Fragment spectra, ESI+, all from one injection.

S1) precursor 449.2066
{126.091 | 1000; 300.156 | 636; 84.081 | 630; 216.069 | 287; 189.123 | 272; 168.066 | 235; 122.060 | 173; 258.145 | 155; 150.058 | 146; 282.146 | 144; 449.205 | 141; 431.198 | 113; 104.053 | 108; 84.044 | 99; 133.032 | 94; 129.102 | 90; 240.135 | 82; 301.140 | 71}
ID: Ion C18H33N4O7S+, likely [M+H]+ of C18H32N4O7S; structure open. Estimated probability 0.99. RT = 151 s.
Fragment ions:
- 84.044 = C4H6NO+
- 84.081 = C5H10N+
- 104.053 = C4H10NS+
- 122.060 = C7H8NO+
- 126.091 = C7H12NO+
- 129.102 = C6H13N2O+
- 133.032 = C5H9O2S+
- 150.058 = C5H12NO2S+
- 168.066 = C8H10NO3+
- 189.123 = C8H17N2O3+
- 216.069 = C9H14NO3S+
- 240.135 = C11H18N3O3+
- 258.145 = C11H20N3O4+ (loss of C7H13NO3S)
- 282.146 = C13H20N3O4+ (loss of C5H13NO3S)
- 301.140 = C13H21N2O6+ (loss of C5H12N2OS)
- 449.205 = C18H33N4O7S+ (precursor)
Structure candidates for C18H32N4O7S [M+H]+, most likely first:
- CSCCC(NC(=O)CCC(N)C(=O)NC(CCCCNC(C)=O)C(=O)O)C(=O)O (in silico) 0.13
- not listed 0.87

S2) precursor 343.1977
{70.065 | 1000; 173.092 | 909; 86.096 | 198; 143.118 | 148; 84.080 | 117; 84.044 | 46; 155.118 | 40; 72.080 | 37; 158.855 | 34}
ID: Ion C15H27N4O5+, likely [M+H]+ of C15H26N4O5; structure open. Estimated probability 1.00. RT = 154 s.
Fragment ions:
- 70.065 = C4H8N+
- 84.044 = C4H6NO+
- 84.080 = C5H10N+
- 86.096 = C5H12N+
- 143.118 = C7H15N2O+
- 173.092 = C7H13N2O3+ (loss of C8H14N2O2)
Structure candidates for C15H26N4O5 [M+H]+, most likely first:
- CC(C)CC(NC(=O)CN)C(=O)N1CCCC1C(=O)NCC(=O)O (in silico) 0.09
- CCC(C)C(NC(=O)CN)C(=O)N1CCCC1C(=O)NCC(=O)O (in silico) 0.04
- not listed 0.87

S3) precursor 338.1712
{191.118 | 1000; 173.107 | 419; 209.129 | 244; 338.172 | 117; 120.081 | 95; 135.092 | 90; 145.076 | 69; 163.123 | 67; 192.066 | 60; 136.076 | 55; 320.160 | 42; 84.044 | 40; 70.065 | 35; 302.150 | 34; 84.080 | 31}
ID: Ion formula C16H24N3O5+; adduct and structure open. Class: Carboxylic acids and derivatives. Estimated probability 0.95. RT = 159 s.
Fragment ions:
- 120.081 = C8H10N+
- 135.092 = C8H11N2+
- 136.076 = C8H10NO+
- 145.076 = C9H9N2+ (loss of C7H15NO5)
- 163.123 = C10H15N2+ (loss of C6H9NO5)
- 173.107 = C11H13N2+ (loss of C5H11NO5)
- 191.118 = C11H15N2O+ (loss of C5H9NO4)
- 192.066 = C10H10NO3+ (loss of C6H14N2O2)
- 209.129 = C11H17N2O2+ (loss of C5H7NO3)
- 320.160 = C16H22N3O4+ (loss of H2O)
- 338.172 = C16H24N3O5+ (precursor)

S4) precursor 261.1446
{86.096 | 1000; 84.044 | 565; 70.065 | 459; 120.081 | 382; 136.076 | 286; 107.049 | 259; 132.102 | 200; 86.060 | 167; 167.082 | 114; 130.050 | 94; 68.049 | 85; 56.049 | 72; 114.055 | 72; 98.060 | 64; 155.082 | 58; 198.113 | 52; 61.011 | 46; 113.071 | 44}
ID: Ion formula C11H21N2O5+; adduct and structure open. Class: Carboxylic acids and derivatives. Possibly formed in the source. Estimated probability 1.00. RT = 160 s.
Fragment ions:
- 56.049 = C3H6N+
- 68.049 = C4H6N+ (loss of C7H15NO5)
- 70.065 = C4H8N+ (loss of C7H13NO5)
- 84.044 = C4H6NO+ (loss of C7H15NO4)
- 86.060 = C4H8NO+ (loss of C7H13NO4)
- 86.096 = C5H12N+ (loss of C6H9NO5)
- 98.060 = C5H8NO+ (loss of C6H13NO4)
- 107.049 = C7H7O+ (loss of C4H14N2O4)
- 113.071 = C5H9N2O+ (loss of C6H12O4)
- 114.055 = C5H8NO2+ (loss of C6H13NO3)
- 120.081 = C8H10N+ (loss of C3H11NO5)
- 130.050 = C5H8NO3+ (loss of C6H13NO2)
- 132.102 = C6H14NO2+ (loss of C5H7NO3)
- 136.076 = C8H10NO+ (loss of C3H11NO4)
- 155.082 = C7H11N2O2+ (loss of C4H10O3)
- 167.082 = C8H11N2O2+ (loss of C3H10O3)
- 198.113 = C10H16NO3+ (loss of CH5NO2)

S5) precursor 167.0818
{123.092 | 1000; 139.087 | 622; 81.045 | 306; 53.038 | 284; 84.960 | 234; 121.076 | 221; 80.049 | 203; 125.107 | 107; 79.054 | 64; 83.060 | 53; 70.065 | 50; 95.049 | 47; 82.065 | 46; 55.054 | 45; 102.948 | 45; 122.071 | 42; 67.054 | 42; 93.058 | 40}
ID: Ion C8H11N2O2+, likely [M+H]+ of C8H10N2O2; structure open. Estimated probability 0.95. RT = 162 s.
Fragment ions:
- 53.038 = C4H5+ (loss of C4H6N2O2)
- 55.054 = C4H7+ (loss of C4H4N2O2)
- 67.054 = C5H7+ (loss of C3H4N2O2)
- 70.065 = C4H8N+ (loss of C4H3NO2)
- 79.054 = C6H7+ (loss of C2H4N2O2)
- 80.049 = C5H6N+ (loss of C3H5NO2)
- 81.045 = C4H5N2+ (loss of C4H6O2)
- 82.065 = C5H8N+ (loss of C3H3NO2)
- 83.060 = C4H7N2+ (loss of C4H4O2)
- 95.049 = C6H7O+ (loss of C2H4N2O)
- 121.076 = C7H9N2+ (loss of CH2O2)
- 123.092 = C7H11N2+ (loss of CO2)
- 139.087 = C7H11N2O+ (loss of CO)
Structure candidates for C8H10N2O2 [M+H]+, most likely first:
- Cc1nc(C)c(C(=O)O)nc1C 0.35
- 2-(2,5-dimethylpyrimidin-4-yl)acetic acid, Cc1ncc(C)c(CC(=O)O)n1 0.04
- 2-(3,6-dimethylpyrazin-2-yl)acetic acid, Cc1cnc(C)c(CC(=O)O)n1 0.04
- not listed 0.57

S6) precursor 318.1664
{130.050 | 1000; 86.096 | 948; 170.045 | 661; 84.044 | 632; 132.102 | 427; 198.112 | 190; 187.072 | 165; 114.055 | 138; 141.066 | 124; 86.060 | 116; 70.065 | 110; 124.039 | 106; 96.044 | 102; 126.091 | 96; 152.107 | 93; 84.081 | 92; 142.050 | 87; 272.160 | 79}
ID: Ion C13H24N3O6+, likely [M+H]+ of C13H23N3O6; structure open. Estimated probability 0.99. RT = 162 s.
Fragment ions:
- 70.065 = C4H8N+
- 84.044 = C4H6NO+
- 84.081 = C5H10N+
- 86.060 = C4H8NO+
- 86.096 = C5H12N+
- 96.044 = C5H6NO+
- 114.055 = C5H8NO2+
- 124.039 = C6H6NO2+ (loss of C7H18N2O4)
- 126.091 = C7H12NO+ (loss of C6H12N2O5)
- 130.050 = C5H8NO3+ (loss of C8H16N2O3)
- 132.102 = C6H14NO2+ (loss of C7H10N2O4)
- 141.066 = C6H9N2O2+ (loss of C7H15NO4)
- 142.050 = C6H8NO3+ (loss of C7H16N2O3)
- 152.107 = C9H14NO+ (loss of C4H10N2O5)
- 170.045 = C7H8NO4+ (loss of C6H16N2O2)
- 187.072 = C7H11N2O4+ (loss of C6H13NO2)
- 198.112 = C10H16NO3+ (loss of C3H8N2O3)
- 272.160 = C12H22N3O4+ (loss of CH2O2)
Structure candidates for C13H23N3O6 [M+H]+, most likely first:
- CC(C)CC(NC(=O)CCC(NC(=O)CN)C(=O)O)C(=O)O (in silico) 0.11
- CCC(C)C(NC(=O)CCC(NC(=O)CN)C(=O)O)C(=O)O (in silico) 0.03
- not listed 0.86

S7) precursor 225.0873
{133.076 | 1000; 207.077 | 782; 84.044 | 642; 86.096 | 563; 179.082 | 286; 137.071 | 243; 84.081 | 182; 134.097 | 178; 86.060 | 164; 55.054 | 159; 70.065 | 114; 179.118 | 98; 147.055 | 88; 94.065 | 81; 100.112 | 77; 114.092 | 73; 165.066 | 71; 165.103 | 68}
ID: Ion formula C10H13N2O4+; adduct and structure open. Estimated probability 0.99. RT = 163 s.
Fragment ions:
- 55.054 = C4H7+ (loss of C6H6N2O4)
- 70.065 = C4H8N+ (loss of C6H5NO4)
- 84.044 = C4H6NO+ (loss of C6H7NO3)
- 84.081 = C5H10N+ (loss of C5H3NO4)
- 86.060 = C4H8NO+ (loss of C6H5NO3)
- 94.065 = C6H8N+ (loss of C4H5NO4)
- 133.076 = C8H9N2+ (loss of C2H4O4)
- 134.097 = C9H12N+ (loss of CHNO4)
- 137.071 = C7H9N2O+ (loss of C3H4O3)
- 147.055 = C8H7N2O+ (loss of C2H6O3)
- 165.066 = C8H9N2O2+ (loss of C2H4O2)
- 179.082 = C9H11N2O2+ (loss of CH2O2)
- 207.077 = C10H11N2O3+ (loss of H2O)

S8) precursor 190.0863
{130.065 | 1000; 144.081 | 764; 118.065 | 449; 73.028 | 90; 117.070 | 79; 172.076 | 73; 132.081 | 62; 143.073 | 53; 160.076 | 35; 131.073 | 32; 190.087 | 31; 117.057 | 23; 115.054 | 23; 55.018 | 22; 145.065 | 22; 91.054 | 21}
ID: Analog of Indolelactic acid (O=C(O)C(O)Cc1c[nH]c2ccccc12); mass difference -15.9949, -O. 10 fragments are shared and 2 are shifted. That gives C11H11NO2 ([M+H]+). Suggests one oxygen fewer (a deoxy form). The link is tentative. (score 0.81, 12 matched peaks). RT = 166 s.
Fragment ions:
- 91.054 = C7H7+ (loss of C4H5NO2)
- 115.054 = C9H7+ (loss of C2H5NO2)
- 117.070 = C9H9+ (loss of C2H3NO2)
- 118.065 = C8H8N+ (loss of C3H4O2)
- 130.065 = C9H8N+ (loss of C2H4O2)
- 132.081 = C9H10N+ (loss of C2H2O2)
- 144.081 = C10H10N+ (loss of CH2O2)
- 160.076 = C10H10NO+ (loss of CH2O)
- 172.076 = C11H10NO+ (loss of H2O)
- 190.087 = C11H12NO2+ (precursor)

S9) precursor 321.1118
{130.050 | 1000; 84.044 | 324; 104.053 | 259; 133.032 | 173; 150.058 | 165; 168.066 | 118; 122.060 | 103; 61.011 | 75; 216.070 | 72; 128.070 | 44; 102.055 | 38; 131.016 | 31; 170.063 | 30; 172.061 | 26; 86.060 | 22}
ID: Ion C12H21N2O6S+, likely [M+H]+ of C12H20N2O6S; structure open. Estimated probability 1.00. RT = 169 s.
Fragment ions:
- 61.011 = C2H5S+
- 84.044 = C4H6NO+
- 104.053 = C4H10NS+
- 122.060 = C7H8NO+ (loss of C5H13NO5S)
- 128.070 = C6H10NO2+ (loss of C6H11NO4S)
- 130.050 = C5H8NO3+ (loss of C7H13NO3S)
- 133.032 = C5H9O2S+ (loss of C7H12N2O4)
- 150.058 = C5H12NO2S+ (loss of C7H9NO4)
- 168.066 = C8H10NO3+ (loss of C4H11NO3S)
- 216.070 = C9H14NO3S+ (loss of C3H7NO3)
Structure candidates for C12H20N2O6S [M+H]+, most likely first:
- CSCCC(NC(=O)CCC(NC(C)=O)C(=O)O)C(=O)O (in silico) 0.22
- not listed 0.78

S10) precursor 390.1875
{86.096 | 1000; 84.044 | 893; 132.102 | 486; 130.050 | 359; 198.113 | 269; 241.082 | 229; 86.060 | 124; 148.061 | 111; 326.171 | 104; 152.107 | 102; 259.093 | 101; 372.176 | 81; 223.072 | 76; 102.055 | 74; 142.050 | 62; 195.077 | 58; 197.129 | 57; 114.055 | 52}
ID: Ion C16H28N3O8+, likely [M+H]+ of C16H27N3O8; structure open. Estimated probability 1.00. RT = 169 s.
Fragment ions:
- 84.044 = C4H6NO+
- 86.060 = C4H8NO+
- 86.096 = C5H12N+
- 102.055 = C4H8NO2+
- 114.055 = C5H8NO2+
- 130.050 = C5H8NO3+
- 132.102 = C6H14NO2+
- 142.050 = C6H8NO3+
- 148.061 = C5H10NO4+
- 152.107 = C9H14NO+
- 195.077 = C9H11N2O3+ (loss of C7H17NO5)
- 197.129 = C10H17N2O2+ (loss of C6H11NO6)
- 198.113 = C10H16NO3+ (loss of C6H12N2O5)
- 241.082 = C10H13N2O5+ (loss of C6H15NO3)
- 259.093 = C10H15N2O6+ (loss of C6H13NO2)
- 326.171 = C15H24N3O5+ (loss of CH2O2 + H2O)
- 372.176 = C16H26N3O7+ (loss of H2O)

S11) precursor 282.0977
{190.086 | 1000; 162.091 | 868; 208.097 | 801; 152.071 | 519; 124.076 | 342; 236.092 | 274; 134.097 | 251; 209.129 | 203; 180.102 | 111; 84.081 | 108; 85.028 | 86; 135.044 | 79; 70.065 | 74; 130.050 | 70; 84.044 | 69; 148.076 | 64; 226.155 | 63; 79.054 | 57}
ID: Ion formula C13H16NO6+; adduct and structure open. Estimated probability 0.99. RT = 170 s.
Fragment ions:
- 70.065 = C4H8N+
- 79.054 = C6H7+
- 84.044 = C4H6NO+ (loss of C9H10O5)
- 84.081 = C5H10N+ (loss of C8H6O6)
- 85.028 = C4H5O2+ (loss of C9H11NO4)
- 124.076 = C7H10NO+ (loss of C6H6O5)
- 130.050 = C5H8NO3+ (loss of C8H8O3)
- 134.097 = C9H12N+ (loss of C4H4O6)
- 135.044 = C8H7O2+ (loss of C5H9NO4)
- 148.076 = C9H10NO+ (loss of C4H6O5)
- 152.071 = C8H10NO2+ (loss of C5H6O4)
- 162.091 = C10H12NO+ (loss of C3H4O5)
- 180.102 = C10H14NO2+ (loss of C3H2O4)
- 190.086 = C11H12NO2+ (loss of C2H4O4)
- 208.097 = C11H14NO3+ (loss of C2H2O3)
- 236.092 = C12H14NO4+ (loss of CH2O2)

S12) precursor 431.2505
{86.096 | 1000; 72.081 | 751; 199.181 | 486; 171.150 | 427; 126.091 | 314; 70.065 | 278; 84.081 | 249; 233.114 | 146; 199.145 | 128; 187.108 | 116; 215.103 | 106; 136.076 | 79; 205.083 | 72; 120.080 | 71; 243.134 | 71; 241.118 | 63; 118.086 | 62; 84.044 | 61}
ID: Ion C19H35N4O7+, likely [M+H]+ of C19H34N4O7; structure open. Estimated probability 0.95. RT = 178 s.
Fragment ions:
- 70.065 = C4H8N+
- 72.081 = C4H10N+
- 84.044 = C4H6NO+
- 84.081 = C5H10N+
- 86.096 = C5H12N+
- 118.086 = C5H12NO2+
- 120.080 = C8H10N+
- 126.091 = C7H12NO+
- 136.076 = C8H10NO+
- 171.150 = C9H19N2O+
- 187.108 = C8H15N2O3+
- 199.145 = C10H19N2O2+
- 199.181 = C11H23N2O+
- 215.103 = C9H15N2O4+
- 233.114 = C9H17N2O5+ (loss of C10H18N2O2)
- 241.118 = C11H17N2O4+ (loss of C8H18N2O3)
- 243.134 = C11H19N2O4+ (loss of C8H16N2O3)

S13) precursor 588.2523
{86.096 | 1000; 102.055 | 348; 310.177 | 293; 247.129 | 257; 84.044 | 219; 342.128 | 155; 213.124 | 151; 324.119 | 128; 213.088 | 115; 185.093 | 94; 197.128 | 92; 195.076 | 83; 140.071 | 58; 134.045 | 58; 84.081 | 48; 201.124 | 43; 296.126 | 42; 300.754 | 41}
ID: Ion C24H38N5O12+, likely [M+H]+ of C24H37N5O12; structure open. Class: Polypeptides. Estimated probability 0.94. RT = 179 s.
Fragment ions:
- 84.044 = C4H6NO+
- 84.081 = C5H10N+
- 86.096 = C5H12N+
- 102.055 = C4H8NO2+
- 134.045 = C4H8NO4+
- 140.071 = C7H10NO2+
- 185.093 = C8H13N2O3+
- 195.076 = C9H11N2O3+
- 197.128 = C10H17N2O2+
- 201.124 = C9H17N2O3+
- 213.088 = C9H13N2O4+
- 213.124 = C10H17N2O3+
- 247.129 = C10H19N2O5+
- 310.177 = C17H26O5+•
- 324.119 = C14H18N3O6+

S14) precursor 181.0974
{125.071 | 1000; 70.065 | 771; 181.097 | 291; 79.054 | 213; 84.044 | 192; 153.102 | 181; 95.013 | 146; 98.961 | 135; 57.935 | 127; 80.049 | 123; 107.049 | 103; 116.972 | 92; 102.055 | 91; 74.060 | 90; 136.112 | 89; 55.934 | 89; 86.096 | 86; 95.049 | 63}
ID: Ion formula C9H13N2O2+; adduct and structure open. Possibly formed in the source. Estimated probability 0.97. RT = 185 s.
Fragment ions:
- 70.065 = C4H8N+ (loss of C5H5NO2)
- 74.060 = C3H8NO+ (loss of C6H5NO)
- 79.054 = C6H7+ (loss of C3H6N2O2)
- 80.049 = C5H6N+ (loss of C4H7NO2)
- 84.044 = C4H6NO+ (loss of C5H7NO)
- 95.013 = C5H3O2+ (loss of C4H10N2)
- 95.049 = C6H7O+ (loss of C3H6N2O)
- 102.055 = C4H8NO2+ (loss of C5H5N)
- 107.049 = C7H7O+ (loss of C2H6N2O)
- 125.071 = C6H9N2O+ (loss of C3H4O)
- 153.102 = C8H13N2O+ (loss of CO)
- 181.097 = C9H13N2O2+ (precursor)

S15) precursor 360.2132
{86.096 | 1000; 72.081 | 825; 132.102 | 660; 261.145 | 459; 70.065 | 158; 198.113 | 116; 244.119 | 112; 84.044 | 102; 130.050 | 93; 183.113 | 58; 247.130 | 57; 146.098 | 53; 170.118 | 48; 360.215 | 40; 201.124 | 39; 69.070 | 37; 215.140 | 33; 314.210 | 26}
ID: Ion C16H30N3O6+, likely [M+H]+ of C16H29N3O6; structure open. Estimated probability 0.99. RT = 185 s.
Fragment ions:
- 70.065 = C4H8N+
- 72.081 = C4H10N+
- 84.044 = C4H6NO+
- 86.096 = C5H12N+
- 130.050 = C5H8NO3+
- 132.102 = C6H14NO2+
- 170.118 = C9H16NO2+ (loss of C7H14N2O4)
- 183.113 = C9H15N2O2+ (loss of C7H15NO4)
- 198.113 = C10H16NO3+ (loss of C6H14N2O3)
- 244.119 = C11H18NO5+ (loss of C5H12N2O)
- 261.145 = C11H21N2O5+ (loss of C5H9NO)
- 360.215 = C16H30N3O6+ (precursor)

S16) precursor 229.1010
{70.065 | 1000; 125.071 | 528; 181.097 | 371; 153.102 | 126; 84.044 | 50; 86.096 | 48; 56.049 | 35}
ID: Ion formula C10H17N2O2S+; adduct and structure open. Estimated probability 1.00. RT = 185 s.
Fragment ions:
- 70.065 = C4H8N+ (loss of C6H9NO2S)
- 84.044 = C4H6NO+ (loss of C6H11NOS)
- 86.096 = C5H12N+ (loss of C5H5NO2S)
- 125.071 = C6H9N2O+ (loss of C4H8OS)
- 153.102 = C8H13N2O+ (loss of C2H4OS)
- 181.097 = C9H13N2O2+ (loss of CH4S)

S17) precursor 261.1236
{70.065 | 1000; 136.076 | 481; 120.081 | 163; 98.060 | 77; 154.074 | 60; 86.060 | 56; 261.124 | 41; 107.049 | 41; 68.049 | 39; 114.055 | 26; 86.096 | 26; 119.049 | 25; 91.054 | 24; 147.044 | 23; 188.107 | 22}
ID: Formula C14H16N2O3, ion [M+H]+. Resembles cyclo(tyrosyl-prolyl) (O=C1C(Cc2ccc(O)cc2)N=C(O)C2CCCN12) but not peak for peak; possibly an isomer. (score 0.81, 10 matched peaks). RT = 186 s.
Fragment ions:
- 70.065 = C4H8N+ (loss of C10H9NO3)
- 98.060 = C5H8NO+ (loss of C9H9NO2)
- 107.049 = C7H7O+ (loss of C7H10N2O2)
- 119.049 = C8H7O+ (loss of C6H10N2O2)
- 136.076 = C8H10NO+ (loss of C6H7NO2)
- 147.044 = C9H7O2+ (loss of C5H10N2O)
- 188.107 = C12H14NO+ (loss of C2H3NO2)
- 261.124 = C14H17N2O3+ (precursor)

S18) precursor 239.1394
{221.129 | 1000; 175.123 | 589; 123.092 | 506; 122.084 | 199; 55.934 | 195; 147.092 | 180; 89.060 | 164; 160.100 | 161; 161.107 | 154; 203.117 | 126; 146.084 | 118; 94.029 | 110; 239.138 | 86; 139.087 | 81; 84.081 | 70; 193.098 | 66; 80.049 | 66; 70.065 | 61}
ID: Ion C12H19N2O3+, likely [M+H]+ of C12H18N2O3; structure open. Estimated probability 0.95. RT = 189 s.
Fragment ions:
- 70.065 = C4H8N+ (loss of C8H11NO3)
- 80.049 = C5H6N+ (loss of C7H13NO3)
- 84.081 = C5H10N+ (loss of C7H9NO3)
- 94.029 = C5H4NO+ (loss of C7H15NO2)
- 122.084 = C7H10N2+•
- 123.092 = C7H11N2+ (loss of C5H8O3)
- 139.087 = C7H11N2O+ (loss of C5H8O2)
- 146.084 = C9H10N2+•
- 147.092 = C9H11N2+ (loss of C3H8O3)
- 160.100 = C10H12N2+•
- 161.107 = C10H13N2+ (loss of C2H6O3)
- 175.123 = C11H15N2+ (loss of CH2O2 + H2O)
- 203.117 = C12H15N2O+ (loss of 2 H2O)
- 221.129 = C12H17N2O2+ (loss of H2O)
- 239.138 = C12H19N2O3+ (precursor)

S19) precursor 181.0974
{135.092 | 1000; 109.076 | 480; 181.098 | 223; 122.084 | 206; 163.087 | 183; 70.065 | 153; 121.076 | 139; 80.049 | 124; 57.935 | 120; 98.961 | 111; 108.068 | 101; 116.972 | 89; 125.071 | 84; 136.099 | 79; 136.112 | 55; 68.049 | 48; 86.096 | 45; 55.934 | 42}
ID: Ion formula C9H13N2O2+; adduct and structure open. Estimated probability 1.00. RT = 190 s.
Fragment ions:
- 68.049 = C4H6N+ (loss of C5H7NO2)
- 70.065 = C4H8N+ (loss of C5H5NO2)
- 80.049 = C5H6N+ (loss of C4H7NO2)
- 108.068 = C6H8N2+•
- 109.076 = C6H9N2+ (loss of C3H4O2)
- 121.076 = C7H9N2+ (loss of C2H4O2)
- 122.084 = C7H10N2+•
- 125.071 = C6H9N2O+ (loss of C3H4O)
- 135.092 = C8H11N2+ (loss of CH2O2)
- 163.087 = C9H11N2O+ (loss of H2O)
- 181.098 = C9H13N2O2+ (precursor)

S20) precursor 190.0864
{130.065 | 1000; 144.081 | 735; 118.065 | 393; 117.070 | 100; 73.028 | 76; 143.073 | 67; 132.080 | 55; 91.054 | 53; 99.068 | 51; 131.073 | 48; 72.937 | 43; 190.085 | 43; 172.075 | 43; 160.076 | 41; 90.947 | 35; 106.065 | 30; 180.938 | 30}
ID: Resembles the [M+H]+ spectrum of Indolelactic acid (O=C(O)C(O)Cc1c[nH]c2ccccc12, m/z 206.0812); the precursor differs by -O. (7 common, 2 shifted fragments) Formula C11H11NO2, [M+H]+. The formula is firmer than the structure. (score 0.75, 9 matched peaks). RT = 191 s.
Fragment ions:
- 91.054 = C7H7+ (loss of C4H5NO2)
- 117.070 = C9H9+ (loss of C2H3NO2)
- 118.065 = C8H8N+ (loss of C3H4O2)
- 130.065 = C9H8N+ (loss of C2H4O2)
- 132.080 = C9H10N+ (loss of C2H2O2)
- 144.081 = C10H10N+ (loss of CH2O2)
- 160.076 = C10H10NO+ (loss of CH2O)
- 172.075 = C11H10NO+ (loss of H2O)
- 190.085 = C11H12NO2+ (precursor)

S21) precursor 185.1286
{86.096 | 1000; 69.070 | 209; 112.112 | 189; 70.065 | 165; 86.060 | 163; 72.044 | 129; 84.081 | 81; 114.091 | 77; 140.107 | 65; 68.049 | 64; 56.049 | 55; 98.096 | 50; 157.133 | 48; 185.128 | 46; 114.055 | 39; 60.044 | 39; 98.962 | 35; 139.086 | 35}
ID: Ion C9H17N2O2+, likely [M+H]+ of C9H16N2O2; structure open. Class: Carboxylic acids and derivatives. Estimated probability 0.95. RT = 191 s.
Fragment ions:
- 56.049 = C3H6N+ (loss of C6H11NO2)
- 68.049 = C4H6N+ (loss of C5H11NO2)
- 69.070 = C5H9+ (loss of C4H8N2O2)
- 70.065 = C4H8N+ (loss of C5H9NO2)
- 72.044 = C3H6NO+ (loss of C6H11NO)
- 84.081 = C5H10N+ (loss of C4H7NO2)
- 86.060 = C4H8NO+ (loss of C5H9NO)
- 86.096 = C5H12N+ (loss of C4H5NO2)
- 98.096 = C6H12N+ (loss of C3H5NO2)
- 112.112 = C7H14N+ (loss of C2H3NO2)
- 114.091 = C6H12NO+ (loss of C3H5NO)
- 140.107 = C8H14NO+ (loss of CH3NO)
- 157.133 = C8H17N2O+ (loss of CO)
- 185.128 = C9H17N2O2+ (precursor)
Structure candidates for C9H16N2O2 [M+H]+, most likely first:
- 3-[(2S)-Butan-2-yl]-6-methylpiperazine-2,5-dione, CCC(C)C1NC(=O)C(C)NC1=O 0.32
- 3-methyl-6-(2-methylpropyl)piperazine-2,5-dione, CC(C)CC1NC(=O)C(C)NC1=O 0.07
- not listed 0.61

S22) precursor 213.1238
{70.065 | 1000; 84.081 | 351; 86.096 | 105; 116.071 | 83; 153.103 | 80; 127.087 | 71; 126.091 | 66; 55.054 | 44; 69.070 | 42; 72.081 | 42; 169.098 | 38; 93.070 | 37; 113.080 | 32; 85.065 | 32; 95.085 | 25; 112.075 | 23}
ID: Ion formula C10H17N2O3+; adduct and structure open. Class: Carboxylic acids and derivatives. Estimated probability 1.00. RT = 193 s.
Fragment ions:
- 55.054 = C4H7+ (loss of C6H10N2O3)
- 69.070 = C5H9+ (loss of C5H8N2O3)
- 70.065 = C4H8N+ (loss of C6H9NO3)
- 72.081 = C4H10N+ (loss of C6H7NO3)
- 84.081 = C5H10N+ (loss of C5H7NO3)
- 86.096 = C5H12N+ (loss of C5H5NO3)
- 116.071 = C5H10NO2+ (loss of C5H7NO)
- 126.091 = C7H12NO+ (loss of C3H5NO2)
- 127.087 = C6H11N2O+ (loss of C4H6O2)
- 153.103 = C8H13N2O+ (loss of C2H4O2)

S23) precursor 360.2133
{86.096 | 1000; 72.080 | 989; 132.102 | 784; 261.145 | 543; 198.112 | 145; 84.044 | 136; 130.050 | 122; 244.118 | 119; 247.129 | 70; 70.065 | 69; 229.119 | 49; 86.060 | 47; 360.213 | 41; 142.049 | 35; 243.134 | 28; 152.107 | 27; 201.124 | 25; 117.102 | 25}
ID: Ion C16H30N3O6+, likely [M+H]+ of C16H29N3O6; structure open. Estimated probability 0.99. RT = 194 s.
Fragment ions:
- 70.065 = C4H8N+
- 72.080 = C4H10N+
- 84.044 = C4H6NO+
- 86.060 = C4H8NO+
- 86.096 = C5H12N+
- 130.050 = C5H8NO3+
- 132.102 = C6H14NO2+
- 198.112 = C10H16NO3+ (loss of C6H14N2O3)
- 229.119 = C10H17N2O4+ (loss of C6H13NO2)
- 244.118 = C11H18NO5+ (loss of C5H12N2O)
- 247.129 = C10H19N2O5+ (loss of C6H11NO)
- 261.145 = C11H21N2O5+ (loss of C5H9NO)
- 360.213 = C16H30N3O6+ (precursor)

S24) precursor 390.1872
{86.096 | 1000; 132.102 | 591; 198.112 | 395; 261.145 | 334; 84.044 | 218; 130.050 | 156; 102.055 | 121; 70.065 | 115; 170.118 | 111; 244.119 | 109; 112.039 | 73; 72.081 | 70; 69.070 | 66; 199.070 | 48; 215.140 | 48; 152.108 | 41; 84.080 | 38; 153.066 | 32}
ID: Ion C16H28N3O8+, likely [M+H]+ of C16H27N3O8; structure open. Class: Carboxylic acids and derivatives. Estimated probability 0.98. RT = 198 s.
Fragment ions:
- 69.070 = C5H9+
- 70.065 = C4H8N+
- 72.081 = C4H10N+
- 84.044 = C4H6NO+
- 86.096 = C5H12N+
- 102.055 = C4H8NO2+
- 112.039 = C5H6NO2+
- 130.050 = C5H8NO3+
- 132.102 = C6H14NO2+
- 152.108 = C9H14NO+
- 170.118 = C9H16NO2+
- 198.112 = C10H16NO3+ (loss of C6H12N2O5)
- 199.070 = C8H11N2O4+ (loss of C8H17NO4)
- 244.119 = C11H18NO5+ (loss of C5H10N2O3)
- 261.145 = C11H21N2O5+ (loss of C5H7NO3)
Structure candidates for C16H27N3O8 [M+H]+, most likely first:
- CC(C)CC(NC(=O)CCC(NC(=O)CCC(N)C(=O)O)C(=O)O)C(=O)O (in silico) 0.19
- not listed 0.81

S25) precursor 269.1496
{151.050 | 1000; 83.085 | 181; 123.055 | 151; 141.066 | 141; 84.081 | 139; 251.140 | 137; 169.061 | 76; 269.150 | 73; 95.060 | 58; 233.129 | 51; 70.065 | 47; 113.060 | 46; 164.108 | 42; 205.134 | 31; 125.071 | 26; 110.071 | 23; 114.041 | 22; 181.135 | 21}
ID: Ion C13H21N2O4+, likely [M+H]+ of C13H20N2O4; structure open. Estimated probability 0.73. RT = 200 s.
Fragment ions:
- 70.065 = C4H8N+ (loss of C9H13NO4)
- 83.085 = C6H11+ (loss of C7H10N2O4)
- 84.081 = C5H10N+ (loss of C8H11NO4)
- 95.060 = C5H7N2+ (loss of C8H14O4)
- 113.060 = C6H9O2+ (loss of C7H12N2O2)
- 123.055 = C6H7N2O+ (loss of C7H14O3)
- 141.066 = C6H9N2O2+ (loss of C7H12O2)
- 151.050 = C7H7N2O2+ (loss of C6H14O2)
- 164.108 = C10H14NO+ (loss of C3H7NO3)
- 169.061 = C7H9N2O3+ (loss of C6H12O)
- 269.150 = C13H21N2O4+ (precursor)

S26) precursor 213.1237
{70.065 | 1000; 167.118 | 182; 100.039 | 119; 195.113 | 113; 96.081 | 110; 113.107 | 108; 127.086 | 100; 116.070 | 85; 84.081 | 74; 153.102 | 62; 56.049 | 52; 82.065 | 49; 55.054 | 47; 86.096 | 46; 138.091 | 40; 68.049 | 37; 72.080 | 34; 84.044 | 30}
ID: Ion formula C10H17N2O3+; adduct and structure open. Class: Carboxylic acids and derivatives. Estimated probability 0.99. RT = 201 s.
Fragment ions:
- 55.054 = C4H7+ (loss of C6H10N2O3)
- 56.049 = C3H6N+ (loss of C7H11NO3)
- 70.065 = C4H8N+ (loss of C6H9NO3)
- 82.065 = C5H8N+ (loss of C5H9NO3)
- 84.081 = C5H10N+ (loss of C5H7NO3)
- 86.096 = C5H12N+ (loss of C5H5NO3)
- 96.081 = C6H10N+ (loss of C4H7NO3)
- 100.039 = C4H6NO2+ (loss of C6H11NO)
- 113.107 = C6H13N2+ (loss of C4H4O3)
- 116.070 = C5H10NO2+ (loss of C5H7NO)
- 127.086 = C6H11N2O+ (loss of C4H6O2)
- 138.091 = C8H12NO+ (loss of C2H5NO2)
- 153.102 = C8H13N2O+ (loss of C2H4O2)
- 167.118 = C9H15N2O+ (loss of CH2O2)
- 195.113 = C10H15N2O2+ (loss of H2O)

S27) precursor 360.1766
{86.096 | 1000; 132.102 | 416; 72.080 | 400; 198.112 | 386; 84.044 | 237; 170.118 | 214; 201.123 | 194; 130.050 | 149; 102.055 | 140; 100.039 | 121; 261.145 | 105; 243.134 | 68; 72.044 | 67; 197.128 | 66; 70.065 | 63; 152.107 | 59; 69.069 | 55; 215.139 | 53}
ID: Ion C15H26N3O7+, likely [M+H]+ of C15H25N3O7; structure open. Estimated probability 0.92. RT = 203 s.
Fragment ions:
- 69.069 = C5H9+
- 70.065 = C4H8N+
- 72.044 = C3H6NO+
- 72.080 = C4H10N+
- 84.044 = C4H6NO+
- 86.096 = C5H12N+
- 100.039 = C4H6NO2+
- 102.055 = C4H8NO2+
- 130.050 = C5H8NO3+
- 132.102 = C6H14NO2+
- 152.107 = C9H14NO+
- 170.118 = C9H16NO2+ (loss of C6H10N2O5)
- 197.128 = C10H17N2O2+ (loss of C5H9NO5)
- 198.112 = C10H16NO3+ (loss of C5H10N2O4)
- 201.123 = C9H17N2O3+ (loss of C6H9NO4)
- 215.139 = C10H19N2O3+ (loss of C5H7NO4)
- 243.134 = C11H19N2O4+ (loss of C4H7NO3)
- 261.145 = C11H21N2O5+ (loss of C4H5NO2)

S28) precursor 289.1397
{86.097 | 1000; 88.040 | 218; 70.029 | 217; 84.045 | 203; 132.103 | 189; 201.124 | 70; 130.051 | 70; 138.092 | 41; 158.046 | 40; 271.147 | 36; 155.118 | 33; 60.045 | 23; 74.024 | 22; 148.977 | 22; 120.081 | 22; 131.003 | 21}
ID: Ion C12H21N2O6+, likely [M+H]+ of C12H20N2O6; structure open. Estimated probability 0.97. RT = 210 s.
Fragment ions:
- 70.029 = C3H4NO+
- 84.045 = C4H6NO+
- 86.097 = C5H12N+
- 88.040 = C3H6NO2+
- 130.051 = C5H8NO3+ (loss of C7H13NO3)
- 132.103 = C6H14NO2+ (loss of C6H7NO4)
- 138.092 = C8H12NO+ (loss of C4H9NO5)

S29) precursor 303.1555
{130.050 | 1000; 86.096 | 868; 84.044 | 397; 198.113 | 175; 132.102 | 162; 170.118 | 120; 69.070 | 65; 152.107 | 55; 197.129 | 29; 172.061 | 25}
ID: Ion C13H23N2O6+, likely [M+H]+ of C13H22N2O6; structure open. Estimated probability 1.00. RT = 210 s.
Fragment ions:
- 69.070 = C5H9+
- 84.044 = C4H6NO+
- 86.096 = C5H12N+
- 130.050 = C5H8NO3+ (loss of C8H15NO3)
- 132.102 = C6H14NO2+ (loss of C7H9NO4)
- 152.107 = C9H14NO+ (loss of C4H9NO5)
- 170.118 = C9H16NO2+ (loss of C4H7NO4)
- 198.113 = C10H16NO3+ (loss of C3H7NO3)
Structure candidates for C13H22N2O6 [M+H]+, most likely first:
- CC(=O)NC(CCC(=O)NC(CC(C)C)C(=O)O)C(=O)O (in silico) 0.19
- not listed 0.81

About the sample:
Organism: Amycolatopsis japonicum
Mass spectrometer: Orbitrap ID-X
Preparation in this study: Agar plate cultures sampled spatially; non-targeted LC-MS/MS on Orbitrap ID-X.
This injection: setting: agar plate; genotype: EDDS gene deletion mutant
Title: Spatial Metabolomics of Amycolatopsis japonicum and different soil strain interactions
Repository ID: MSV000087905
